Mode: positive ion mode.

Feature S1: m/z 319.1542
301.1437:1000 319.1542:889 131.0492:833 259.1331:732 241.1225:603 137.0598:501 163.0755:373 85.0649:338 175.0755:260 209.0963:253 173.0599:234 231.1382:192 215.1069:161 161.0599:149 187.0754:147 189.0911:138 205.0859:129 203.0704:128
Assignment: Composition C18H23O5+; not identified further. (p = 0.99). It comes off at 7.0 min.
Peaks:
- 85.0649: C5H9O+
- 131.0492: C9H7O+
- 137.0598: C8H9O2+
- 161.0599: C10H9O2+
- 163.0755: C10H11O2+
- 173.0599: C11H9O2+
- 175.0755: C11H11O2+
- 187.0754: C12H11O2+
- 189.0911: C12H13O2+
- 203.0704: C12H11O3+
- 205.0859: C12H13O3+
- 209.0963: C15H13O+
- 215.1069: C14H15O2+
- 231.1382: C15H19O2+
- 241.1225: C16H17O2+
- 259.1331: C16H19O3+
- 301.1437: C18H21O4+
- 319.1542: precursor

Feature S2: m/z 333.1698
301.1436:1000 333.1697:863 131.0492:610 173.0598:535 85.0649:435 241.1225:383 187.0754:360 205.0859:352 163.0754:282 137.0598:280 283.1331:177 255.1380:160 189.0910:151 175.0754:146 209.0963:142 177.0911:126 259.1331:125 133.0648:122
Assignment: Composition C19H25O5+; not identified further. (p = 1.00). It comes off at 7.0 min.
Peaks:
- 85.0649: C5H9O+
- 131.0492: C9H7O+
- 133.0648: C9H9O+
- 137.0598: C8H9O2+
- 163.0754: C10H11O2+
- 173.0598: C11H9O2+
- 175.0754: C11H11O2+
- 177.0911: C11H13O2+
- 187.0754: C12H11O2+
- 189.0910: C12H13O2+
- 205.0859: C12H13O3+
- 241.1225: C16H17O2+
- 255.1380: C17H19O2+
- 259.1331: C16H19O3+
- 283.1331: C18H19O3+
- 301.1436: C18H21O4+
- 333.1697: precursor

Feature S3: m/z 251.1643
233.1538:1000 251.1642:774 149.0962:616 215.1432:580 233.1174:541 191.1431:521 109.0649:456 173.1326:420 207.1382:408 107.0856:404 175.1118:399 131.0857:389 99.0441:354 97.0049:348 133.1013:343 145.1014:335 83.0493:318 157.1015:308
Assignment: Composition C15H23O3+; not identified further. (p = 1.00). It comes off at 7.0 min.
Peaks:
- 83.0493: C5H7O+
- 99.0441: C5H7O2+
- 107.0856: C8H11+
- 109.0649: C7H9O+
- 131.0857: C10H11+
- 133.1013: C10H13+
- 145.1014: C11H13+
- 149.0962: C10H13O+
- 157.1015: C12H13+
- 173.1326: C13H17+
- 175.1118: C12H15O+
- 191.1431: C13H19O+
- 207.1382: C13H19O2+
- 215.1432: C15H19O+
- 233.1538: C15H21O2+
- 251.1642: precursor

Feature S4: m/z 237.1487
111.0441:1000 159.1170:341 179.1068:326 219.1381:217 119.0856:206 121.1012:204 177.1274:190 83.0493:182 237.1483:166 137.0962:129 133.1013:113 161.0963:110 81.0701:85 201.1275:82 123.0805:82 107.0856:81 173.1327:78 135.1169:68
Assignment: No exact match. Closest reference: 7-methylidene-10-oxo-4-propan-2-ylundec-5-enoic acid, C=C(C=CC(CCC(=O)O)C(C)C)CCC(C)=O ([M+H]+ 253.1798), shifted by -16.0313 (-CH4). That gives C14H20O3 ([M+H]+). The formula is firmer than the structure. It comes off at 7.1 min.
Peaks:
- 81.0701: C6H9+
- 107.0856: C8H11+
- 111.0441: C6H7O2+
- 119.0856: C9H11+
- 121.1012: C9H13+
- 123.0805: C8H11O+
- 133.1013: C10H13+
- 135.1169: C10H15+
- 137.0962: C9H13O+
- 159.1170: C12H15+
- 161.0963: C11H13O+
- 173.1327: C13H17+
- 177.1274: C12H17O+
- 179.1068: C11H15O2+
- 201.1275: C14H17O+
- 219.1381: C14H19O2+
- 237.1483: precursor

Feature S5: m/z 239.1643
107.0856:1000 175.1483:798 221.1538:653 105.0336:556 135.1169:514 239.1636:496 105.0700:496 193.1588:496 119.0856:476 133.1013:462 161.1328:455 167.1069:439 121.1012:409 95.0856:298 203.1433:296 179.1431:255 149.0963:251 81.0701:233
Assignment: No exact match. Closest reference: 5-hydroxyculmorin, CC1(C)C(O)CCC2(C)C3C(O)CC2(C)C(O)C31 ([M+H-H2O]+ 237.1849), shifted by +1.9793 (+O -CH2). That gives C14H23O3+. The formula is firmer than the structure. It comes off at 7.1 min.
Peaks:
- 81.0701: C6H9+
- 95.0856: C7H11+
- 105.0700: C8H9+
- 107.0856: C8H11+
- 119.0856: C9H11+
- 121.1012: C9H13+
- 133.1013: C10H13+
- 135.1169: C10H15+
- 149.0963: C10H13O+
- 161.1328: C12H17+
- 175.1483: C13H19+
- 179.1431: C12H19O+
- 193.1588: C13H21O+
- 203.1433: C14H19O+
- 221.1538: C14H21O2+
- 239.1636: precursor

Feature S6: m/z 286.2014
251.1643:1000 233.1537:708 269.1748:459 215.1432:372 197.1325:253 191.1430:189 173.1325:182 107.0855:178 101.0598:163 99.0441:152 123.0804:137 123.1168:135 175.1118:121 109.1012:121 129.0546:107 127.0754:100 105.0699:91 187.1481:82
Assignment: Ion C15H28NO4+, likely [M+NH4]+ of C15H24O4; structure open. (p = 0.98). It comes off at 7.1 min.
Peaks:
- 99.0441: C5H7O2+
- 101.0598: C5H9O2+
- 105.0699: C8H9+
- 107.0855: C8H11+
- 109.1012: C8H13+
- 123.0804: C8H11O+
- 123.1168: C9H15+
- 127.0754: C7H11O2+
- 129.0546: C6H9O3+
- 173.1325: C13H17+
- 175.1118: C12H15O+
- 187.1481: C14H19+
- 191.1430: C13H19O+
- 197.1325: C15H17+
- 215.1432: C15H19O+
- 233.1537: C15H21O2+
- 251.1643: C15H23O3+
- 269.1748: C15H25O4+

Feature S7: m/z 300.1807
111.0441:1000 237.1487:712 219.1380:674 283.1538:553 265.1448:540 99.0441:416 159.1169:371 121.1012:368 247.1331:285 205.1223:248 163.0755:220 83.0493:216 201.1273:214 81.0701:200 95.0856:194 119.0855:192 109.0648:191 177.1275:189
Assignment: Composition C15H26NO5+; not identified further. (p = 1.00). It comes off at 7.1 min.
Peaks:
- 81.0701: C6H9+
- 83.0493: C5H7O+
- 95.0856: C7H11+
- 99.0441: C5H7O2+
- 109.0648: C7H9O+
- 111.0441: C6H7O2+
- 119.0855: C9H11+
- 121.1012: C9H13+
- 159.1169: C12H15+
- 163.0755: C10H11O2+
- 177.1275: C12H17O+
- 201.1273: C14H17O+
- 205.1223: C13H17O2+
- 219.1380: C14H19O2+
- 237.1487: C14H21O3+
- 247.1331: C15H19O3+
- 283.1538: C15H23O5+

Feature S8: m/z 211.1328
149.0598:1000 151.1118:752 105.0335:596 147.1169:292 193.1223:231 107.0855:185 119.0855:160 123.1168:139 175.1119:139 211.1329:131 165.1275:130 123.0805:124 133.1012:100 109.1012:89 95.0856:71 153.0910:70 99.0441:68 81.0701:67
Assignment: Composition C12H19O3+; not identified further. (p = 1.00). It comes off at 7.1 min.
Peaks:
- 81.0701: C6H9+
- 95.0856: C7H11+
- 99.0441: C5H7O2+
- 105.0335: C7H5O+
- 107.0855: C8H11+
- 109.1012: C8H13+
- 119.0855: C9H11+
- 123.0805: C8H11O+
- 123.1168: C9H15+
- 133.1012: C10H13+
- 147.1169: C11H15+
- 149.0598: C9H9O2+
- 151.1118: C10H15O+
- 153.0910: C9H13O2+
- 165.1275: C11H17O+
- 175.1119: C12H15O+
- 193.1223: C12H17O2+
- 211.1329: precursor

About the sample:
Source given for the study: environmental samples
Instrument: Q Exactive
Preparation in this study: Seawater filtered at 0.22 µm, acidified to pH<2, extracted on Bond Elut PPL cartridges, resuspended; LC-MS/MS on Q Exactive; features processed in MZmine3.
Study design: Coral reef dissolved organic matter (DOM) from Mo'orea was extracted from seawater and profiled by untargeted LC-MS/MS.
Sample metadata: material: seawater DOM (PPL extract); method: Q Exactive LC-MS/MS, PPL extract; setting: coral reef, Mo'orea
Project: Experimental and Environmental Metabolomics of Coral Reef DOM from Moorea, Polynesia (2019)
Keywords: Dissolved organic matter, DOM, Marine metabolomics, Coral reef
